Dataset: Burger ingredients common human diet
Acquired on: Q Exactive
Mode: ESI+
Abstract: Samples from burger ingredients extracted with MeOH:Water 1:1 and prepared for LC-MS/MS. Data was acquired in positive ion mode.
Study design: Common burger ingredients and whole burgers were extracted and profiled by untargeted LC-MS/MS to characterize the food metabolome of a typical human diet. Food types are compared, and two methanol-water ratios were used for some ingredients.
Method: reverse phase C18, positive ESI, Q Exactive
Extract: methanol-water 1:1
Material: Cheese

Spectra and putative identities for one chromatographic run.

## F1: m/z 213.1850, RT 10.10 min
Main peaks, >10%: 57.0705 [C4H9+]	69.0703 [C5H9+]	81.0701 [C6H9+]	83.0858 [C6H11+]	95.0857 [C7H11+]	97.1013 [C7H13+]	121.1013	135.1169 [C10H15+ (loss of C3H10O2)]	177.1640 [C13H21+ (loss of 2 H2O)]	195.1744 [C13H23O+ (loss of H2O)]
Call: Ion formula C13H25O2+; adduct and structure open. (p = 1.00).
Candidates, with the chance of each: 0.04 13-Hydroxytridecanoic acid, O=C(O)CCCCCCCCCCCCO as [M+H-H2O]+; 0.04 delta-Tridecalactone, CCCCCCCCC1CCCC(=O)O1 as [M+H]+; 0.03 8-hydroxytridecanoic acid, CCCCCC(O)CCCCCCC(=O)O as [M+H-H2O]+; 0.89 not listed

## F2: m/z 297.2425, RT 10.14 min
Main peaks, >10%: 67.0547 [C5H7+]	69.0704 [C5H9+]	81.0702 [C6H9+]	93.0701 [C7H9+]	95.0857 [C7H11+]	109.1013 [C8H13+]	121.1014 [C9H13+]	139.1119 [C9H15O+]	261.2217 [C18H29O+ (loss of 2 H2O)]	279.2323 [C18H31O2+ (loss of H2O)]
Call: Ion formula C18H33O3+; adduct and structure open. (p = 1.00)

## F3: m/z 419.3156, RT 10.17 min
Main peaks, >10%: 57.0704 [C4H9+]	71.0859 [C5H11+]	85.1014 [C6H13+]	149.0236 [C8H5O3+]
Call: Formula only (level 4): ion C26H43O4+; adduct uncertain.

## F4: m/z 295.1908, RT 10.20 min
Main peaks, >10%: 57.0705 [C4H9+]	85.0286 [C4H5O2+]	101.0235 [C4H5O3+]	139.1117 [C9H15O+]	175.1116 [C12H15O+]	193.1227 [C12H17O2+]	221.1176 [C13H17O3+ (loss of C4H10O)]	239.1280 [C13H19O4+ (loss of C4H8)]	277.2163	295.1906 [C17H27O4+ precursor]
Call: Ion formula C17H27O4+; adduct and structure open. (p = 1.00)

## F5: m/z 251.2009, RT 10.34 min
Main peaks, >10%: 67.0547 [C5H7+]	81.0701 [C6H9+]	95.0857 [C7H11+]	107.0858 [C8H11+]	109.1013 [C8H13+]	121.1017 [C9H13+]	123.1168 [C9H15+]	135.1169 [C10H15+]	215.1805 [C16H23+ (loss of 2 H2O)]	251.2012 [C16H27O2+ precursor]
Call: Ion formula C16H27O2+; adduct and structure open. Class: Fatty Acyls. (p = 1.00)

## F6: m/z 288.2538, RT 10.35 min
Main peaks, >10%: 88.0759 [C4H10NO+]	106.0864 [C4H12NO2+]	227.2009 [C14H27O2+ (loss of C2H7NO)]	288.2538 [C16H34NO3+ precursor]
Other peaks, <10%: 70.0655 [C4H8N+]	247.0795
Call: C16H33NO3, seen as [M+H]+. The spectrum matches Lauryl diethanolamide, C(CC)CCCCCCCCC(=O)N(CCO)CCO (MSI level 2). Chain isomers are possible.

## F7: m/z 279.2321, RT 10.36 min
Main peaks, >10%: 67.0546 [C5H7+]	71.0859 [C5H11+]	81.0701 [C6H9+]	85.1013 [C6H13+]	95.0856 [C7H11+]	109.1013 [C8H13+]	113.0961 [C7H13O+]	123.1169 [C9H15+]	147.1169 [C11H15+]	279.2321 [C18H31O2+ precursor]
Call: Ion formula C18H31O2+; adduct and structure open. Class: Fatty Acyls. (p = 1.00)

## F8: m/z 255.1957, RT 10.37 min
Main peaks, >10%: 57.0704 [C4H9+]	67.0547 [C5H7+]	71.0859 [C5H11+]	81.0701 [C6H9+]	85.1013 [C6H13+]	95.0857 [C7H11+]	121.1013 [C9H13+]	155.1431 [C10H19O+]	195.1745	255.1958 [C15H27O3+ precursor]
Call: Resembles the [M+H-H2O]+ spectrum of 8-hydroxy-8-(3-octyloxiran-2-yl)octanoic acid (CCCCCCCCC1OC1C(O)CCCCCCC(=O)O, m/z 297.2424); the precursor differs by -C3H6. Ion formula C15H27O3+. The scaffold is a hypothesis.

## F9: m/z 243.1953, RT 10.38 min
Main peaks, >10%: 57.0341 [C3H5O+]	81.0701 [C6H9+]	83.0858 [C6H11+]	95.0857 [C7H11+]	97.1014 [C7H13+]	109.1014 [C8H13+]	123.1169 [C9H15+]	179.1797	189.1640 [C14H21+ (loss of 3 H2O)]	243.1956 [C14H27O3+ precursor]
Call: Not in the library, but it fragments like FA 18:2;O offset by -54.0470 = -C4H6. Ion C14H27O3+, neutral C14H26O3. Treat the relationship as a lead only.

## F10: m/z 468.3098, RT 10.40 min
Main peaks, >10%: 86.0966 [C5H12N+]	104.1071 [C5H14NO+]	184.0736 [C5H15NO4P+]	468.3091 [C22H47NO7P+ precursor]
Other peaks, <10%: 60.0813 [C3H10N+]	125.0003 [C2H6O4P+]	450.3002
Call: LPC 14:0, C22H46NO7P, [M+H]+; lysophosphatidylcholine by its class-specific fragments.

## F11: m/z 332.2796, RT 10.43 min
Main peaks, >10%: 67.0547 [C5H7+]	69.0703 [C5H9+]	81.0702 [C6H9+]	95.0856 [C7H11+]	97.1014 [C7H13+]	109.1013 [C8H13+]	121.1015 [C9H13+]	123.1168 [C9H15+]	279.2321 [C18H31O2+ (loss of 2 H2O + NH3)]	297.2433 [C18H33O3+ (loss of H2O + NH3)]
Call: C18H38NO4+; most likely C18H34O4 as [M+NH4]+. No structure assigned. Class: Fatty Acyls. (p = 0.96)

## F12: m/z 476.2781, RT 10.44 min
Main peaks, >10%: 62.0605 [C2H8NO+]	67.0550 [C5H7+]	79.0547 [C6H7+]	81.0704 [C6H9+]	93.0703 [C7H9+]	95.0861 [C7H11+]	135.1171 [C10H15+]	261.2241	304.2650	335.2581 [C21H35O3+]
Call: LPE 18:3, C23H42NO7P, [M+H]+; lysophosphatidylethanolamine by its class-specific fragments.

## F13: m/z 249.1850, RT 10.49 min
Main peaks, >10%: 57.0341 [C3H5O+]	81.0703 [C6H9+]	95.0857 [C7H11+]	99.0807 [C6H11O+]	133.1011 [C10H13+]	159.1170 [C12H15+ (loss of C4H10O2)]	175.1485 [C13H19+ (loss of C3H6O2)]	213.1645 [C16H21+ (loss of 2 H2O)]	231.1745 [C16H23O+ (loss of H2O)]	249.1846 [C16H25O2+ precursor]
Call: Ion formula C16H25O2+; adduct and structure open. (p = 0.99)

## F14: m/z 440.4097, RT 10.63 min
Main peaks, >10%: 62.0606 [C2H8NO+]	102.0914 [C5H12NO+]	283.2635 [C18H35O2+]	300.2902 [C18H38NO2+]	340.3214 [C21H42NO2+]	440.4102 [C27H54NO3+ precursor]
Other peaks, <10%: 57.0707 [C4H9+]	84.0812 [C5H10N+]	85.0652 [C5H9O+]	123.1168 [C9H15+]
Call: C27H54NO3+; most likely C27H53NO3 as [M+H]+. No structure assigned. (p = 0.98).
Candidates for C27H53NO3 [M+H]+, with the chance of each: 0.20 CCCCCCCCCCCCCCCC(=O)OCCN1C(C)(C)CC(O)CC1(C)C (in silico); 0.80 not listed

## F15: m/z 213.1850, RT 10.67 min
Main peaks, >10%: 55.0548 [C4H7+]	69.0703 [C5H9+]	81.0702 [C6H9+]	83.0858 [C6H11+]	95.0857 [C7H11+]	97.1013 [C7H13+]	107.0857 [C8H11+]	121.1013	163.1484 [C12H19+ (loss of CH6O2)]	181.1589 [C12H21O+ (loss of CH4O)]
Call: Ion formula C13H25O2+; adduct and structure open. (p = 1.00).
Candidates for C13H26O3 [M+H-H2O]+, with the chance of each: 0.07 methyl 5-hydroxydodecanoate, CCCCCCCC(O)CCCC(=O)OC; 0.05 methyl 10-hydroxydodecanoate, CCC(O)CCCCCCCCC(=O)OC; 0.03 methyl 4-hydroxydodecanoate, CCCCCCCCC(O)CCC(=O)OC; 0.85 not listed

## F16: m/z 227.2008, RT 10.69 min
Main peaks, >10%: 57.0704 [C4H9+]	69.0703 [C5H9+]	81.0701 [C6H9+]	83.0858 [C6H11+]	95.0856 [C7H11+]	97.1013 [C7H13+]	109.1014 [C8H13+]	121.1014 [C9H13+]	135.1170	191.1796 [C14H23+ (loss of 2 H2O)]
Call: Ion formula C14H27O2+; adduct and structure open. (p = 1.00)

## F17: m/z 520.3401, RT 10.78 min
Main peaks, >10%: 86.0966 [C5H12N+]	104.1071 [C5H14NO+]	184.0735 [C5H15NO4P+]
Other peaks, <10%: 60.0813 [C3H10N+]	124.9999 [C2H6O4P+]	502.3305	520.3398 [C26H51NO7P+ precursor]
Call: Fragments are those of a lysophosphatidylcholine. Mass fits LPC 18:2, C26H50NO7P, as [M+H]+.

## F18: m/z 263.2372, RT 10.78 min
Main peaks, >10%: 67.0546 [C5H7+]	81.0701 [C6H9+]	95.0856 [C7H11+]	109.1014 [C8H13+]	121.1010 [C9H13+]	123.1170 [C9H15+]	135.1169 [C10H15+]	147.1171 [C11H15+]	245.2273 [C18H29+ (loss of H2O)]	263.2370 [C18H31O+ precursor]
Call: Ion formula C18H31O+; adduct and structure open. Class: Fatty Acyls. (p = 1.00)

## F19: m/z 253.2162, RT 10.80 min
Main peaks, >10%: 69.0703 [C5H9+]	81.0702 [C6H9+]	83.0858 [C6H11+]	95.0857 [C7H11+]	97.1013 [C7H13+]	109.1013 [C8H13+]	133.1013 [C10H13+]	147.1170	217.1954 [C16H25+ (loss of 2 H2O)]	235.2060 [C16H27O+ (loss of H2O)]
Call: Ion formula C16H29O2+; adduct and structure open. (p = 1.00)

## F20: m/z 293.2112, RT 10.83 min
Main peaks, >10%: 71.0859 [C5H11+]	95.0494 [C6H7O+]	151.1121 [C10H15O+]	177.1275 [C12H17O+]	275.2010 [C18H27O2+ (loss of H2O)]	293.2114 [C18H29O3+ precursor]
Other peaks, <10%: 95.0858 [C7H11+]	99.0805 [C6H11O+]	163.1122 [C11H15O+]	223.1327 [C13H19O3+ (loss of C5H10)]
Call: Ion formula C18H29O3+; adduct and structure open. (p = 1.00)

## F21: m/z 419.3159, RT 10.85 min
Main peaks, >10%: 57.0705 [C4H9+]	71.0860 [C5H11+]	85.1014 [C6H13+]	149.0236 [C8H5O3+]
Call: Formula only (level 4): ion C26H43O4+; adduct uncertain.

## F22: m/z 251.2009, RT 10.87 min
Main peaks, >10%: 67.0547 [C5H7+]	71.0859 [C5H11+]	93.0701 [C7H9+]	99.0806 [C6H11O+]	135.1170 [C10H15+]	137.0963 [C9H13O+]	153.1276 [C10H17O+ (loss of C6H10O)]	251.2009 [C16H27O2+ precursor]
Other peaks, <10%: 107.0857 [C8H11+]	233.1909 [C16H25O+ (loss of H2O)]
Call: Ion formula C16H27O2+; adduct and structure open. (p = 1.00)

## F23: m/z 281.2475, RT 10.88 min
Main peaks, >10%: 57.0704 [C4H9+]	67.0547 [C5H7+]	81.0702 [C6H9+]	83.0857 [C6H11+]	95.0857 [C7H11+]	99.0442 [C5H7O2+]	109.1014 [C8H13+]	133.0649	245.2273 [C18H29+ (loss of 2 H2O)]	281.2465 [C18H33O2+ precursor]
Call: Ion formula C18H33O2+; adduct and structure open. (p = 1.00)

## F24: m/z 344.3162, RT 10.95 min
Main peaks, >10%: 57.0705 [C4H9+]	71.0860 [C5H11+]	81.0702 [C6H9+]	85.1015 [C6H13+]	95.0857 [C7H11+]	109.1013 [C8H13+]	183.1747 [C12H23O+]	241.0227	257.2115 [C15H29O3+ (loss of C5H13N)]	281.2476 [C18H33O2+ (loss of C2H9NO)]
Call: C20H42NO3+; most likely C20H38O3 as [M+NH4]+. No structure assigned. (p = 0.92).
Candidates for C20H38O3 [M+NH4]+, with the chance of each: 0.06 ethyl 7-oxooctadecanoate, CCCCCCCCCCCC(=O)CCCCCC(=O)OCC; 0.04 9-oxoicosanoic acid, CCCCCCCCCCCC(=O)CCCCCCCC(=O)O; 0.90 not listed

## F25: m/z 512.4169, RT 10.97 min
Main peaks, >10%: 57.0705 [C4H9+]	71.0859 [C5H11+]	85.1014 [C6H13+]	89.0599 [C4H9O2+]	133.0861 [C6H13O3+]	177.1128 [C8H17O4+]	327.2018 [C14H31O8+]	467.3597 [C24H51O8+ (loss of C2H7N)]	512.4152 [C26H58NO8+ precursor]
Other peaks, <10%: 283.1759 [C12H27O7+]
Call: C26H58NO8+; most likely C26H54O8 as [M+NH4]+. No structure assigned. (p = 0.94).
Candidates for C26H54O8 [M+NH4]+, with the chance of each: 0.30 Dodecylheptaglycol, CCCCCCCCCCCCOCCOCCOCCOCCOCCOCCOCCO; 0.05 CCCCCCCCCCC(C)OCCOCCOCCOCCOCCOCCOCCO (in silico); 0.65 not listed

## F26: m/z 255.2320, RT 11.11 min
Main peaks, >10%: 57.0704 [C4H9+]	69.0703 [C5H9+]	71.0859 [C5H11+]	81.0701 [C6H9+]	83.0858 [C6H11+]	95.0857 [C7H11+]	97.1013 [C7H13+]	121.1013 [C9H13+]	135.1170 [C10H15+]	219.2110 [C16H27+ (loss of 2 H2O)]
Call: Ion formula C16H31O2+; adduct and structure open. Class: Fatty Acyls. (p = 1.00)

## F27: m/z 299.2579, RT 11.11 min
Main peaks, >10%: 57.0705 [C4H9+]	67.0547 [C5H7+]	69.0703 [C5H9+]	81.0702 [C6H9+]	83.0859 [C6H11+]	95.0857 [C7H11+]	97.1013 [C7H13+]	109.1014 [C8H13+]	121.1016 [C9H13+]	123.1171 [C9H15+]
Call: Ion formula C18H35O3+; adduct and structure open. (p = 1.00)

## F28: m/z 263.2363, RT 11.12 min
Main peaks, >10%: 57.0705 [C4H9+]	67.0547 [C5H7+]	81.0702 [C6H9+]	95.0857 [C7H11+]	109.1014 [C8H13+]	121.1013 [C9H13+]	123.1169 [C9H15+]	133.1013 [C10H13+]	245.2268 [C18H29+ (loss of H2O)]	263.2374 [C18H31O+ precursor]
Call: Ion formula C18H31O+; adduct and structure open. Class: Fatty Acyls. (p = 1.00)

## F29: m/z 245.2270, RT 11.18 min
Main peaks, >10%: 81.0702 [C6H9+]	95.0856 [C7H11+]	119.0857 [C9H11+]	121.1014 [C9H13+]	133.1014 [C10H13+]	147.1171 [C11H15+ (loss of C7H14)]	161.1327 [C12H17+ (loss of C6H12)]	163.1487 [C12H19+ (loss of C6H10)]	175.1485 [C13H19+ (loss of C5H10)]	245.2268 [C18H29+ precursor]
Call: Ion formula C18H29+; adduct and structure open. (p = 1.00)

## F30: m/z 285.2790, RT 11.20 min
Main peaks, >10%: 55.0550 [C4H7+]	57.0705 [C4H9+]	67.0548 [C5H7+]	69.0704 [C5H9+]	81.0702 [C6H9+]	83.0858 [C6H11+]	95.0857 [C7H11+]	97.1014 [C7H13+]	109.1014 [C8H13+]	123.1169 [C9H15+]
Call: Ion formula C18H37O2+; adduct and structure open. (p = 1.00)

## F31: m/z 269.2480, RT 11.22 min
Main peaks, >10%: 57.0705 [C4H9+]	69.0702 [C5H9+]	71.0858 [C5H11+]	81.0702 [C6H9+]	83.0859 [C6H11+]	95.0857 [C7H11+]	97.1015 [C7H13+]	109.1013 [C8H13+]	121.1013 [C9H13+]	135.1169 [C10H15+]
Call: Ion formula C17H33O2+; adduct and structure open. Class: Fatty Acyls. (p = 1.00).
Candidates for C17H34O3 [M+H-H2O]+, with the chance of each: 0.07 methyl 7-hydroxyhexadecanoate, CCCCCCCCCC(O)CCCCCC(=O)OC; 0.07 methyl 10-hydroxyhexadecanoate, CCCCCCC(O)CCCCCCCCC(=O)OC; 0.06 methyl 8-hydroxyhexadecanoate, CCCCCCCCC(O)CCCCCCC(=O)OC; 0.05 methyl 6-hydroxyhexadecanoate, CCCCCCCCCCC(O)CCCCC(=O)OC; 0.03 methyl 9-hydroxyhexadecanoate, CCCCCCCC(O)CCCCCCCC(=O)OC; 0.72 not listed

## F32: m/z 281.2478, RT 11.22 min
Main peaks, >10%: 57.0704 [C4H9+]	69.0703 [C5H9+]	81.0701 [C6H9+]	83.0858 [C6H11+]	95.0856 [C7H11+]	97.1013 [C7H13+]	99.0441 [C5H7O2+]	109.1013 [C8H13+]	245.2267 [C18H29+ (loss of 2 H2O)]	263.2373 [C18H31O+ (loss of H2O)]
Call: Ion formula C18H33O2+; adduct and structure open. Class: Fatty Acyls. (p = 1.00)

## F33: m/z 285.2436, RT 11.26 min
Main peaks, >10%: 69.0704 [C5H9+]	81.0702 [C6H9+]	83.0858 [C6H11+]	95.0857 [C7H11+]	97.1013 [C7H13+]	109.1014 [C8H13+]	123.1170 [C9H15+]	149.1330 [C11H17+]	249.2223 [C17H29O+ (loss of 2 H2O)]	285.2433 [C17H33O3+ precursor]
Call: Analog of FA 16:1; mass difference +30.0106, +CH2O. Formula C17H32O3, [M+H]+. Treat the relationship as a lead only.

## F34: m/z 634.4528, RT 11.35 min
Main peaks, >10%: 57.0705 [C4H9+ (*CCCC)]	71.0859 [C5H11+ (*CCCCC)]	85.1015 [C6H13+ (*CCCCCC)]	87.0443 [C4H7O2+]	89.0599 [C4H9O2+ (*CCOCCO)]	121.0650 [C8H9O+]	133.0861 [C6H13O3+ (*CCOCCOCCO)]	177.1124 [C8H17O4+ (*CCOCCOCCOCCO)]	247.2061 [C17H27O+ (*CCOc1ccc(CCCCCCCCC)cc1)]	291.2324 [C19H31O2+ (*CCOCCOc1ccc(CCCCCCCCC)cc1)]
Call: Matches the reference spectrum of Nonoxynol-9. Formula C33H60O10, ion [M+NH4]+, structure CCCCCCCCCc1ccc(OCCOCCOCCOCCOCCOCCOCCOCCOCCO)cc1. (Benzenoids > Phenol ethers)

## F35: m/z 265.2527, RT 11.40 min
Main peaks, >10%: 69.0703 [C5H9+]	81.0701 [C6H9+]	83.0858 [C6H11+]	95.0856 [C7H11+]	97.1013 [C7H13+]	109.1014 [C8H13+]	121.1014 [C9H13+]	135.1170 [C10H15+]	247.2424 [C18H31+ (loss of H2O)]	265.2529 [C18H33O+ precursor]
Call: Ion formula C18H33O+; adduct and structure open. Class: Fatty Acyls. (p = 1.00)

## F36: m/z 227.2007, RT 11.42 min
Main peaks, >10%: 57.0704 [C4H9+]	69.0703 [C5H9+]	81.0702 [C6H9+]	83.0858 [C6H11+]	93.0701 [C7H9+]	95.0857 [C7H11+]	97.1014 [C7H13+]	121.1013 [C9H13+]	135.1170	191.1796 [C14H23+ (loss of 2 H2O)]
Call: Ion formula C14H27O2+; adduct and structure open. (p = 1.00)

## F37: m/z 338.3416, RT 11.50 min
Main peaks, >10%: 57.0704 [C4H9+]	69.0702 [C5H9+]	71.0860 [C5H11+]	81.0701 [C6H9+]	83.0857 [C6H11+]	95.0856 [C7H11+]	97.1013 [C7H13+]	303.3048 [C22H39+ (loss of H2O + NH3)]	321.3147	338.3418 [C22H44NO+ precursor]
Call: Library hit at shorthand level: FA 22:1 amide | C22H43NO | [M+H]+.

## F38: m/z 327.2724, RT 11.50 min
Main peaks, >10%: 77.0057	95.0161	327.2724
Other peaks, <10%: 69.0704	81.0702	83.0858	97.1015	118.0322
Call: No confident match or formula.
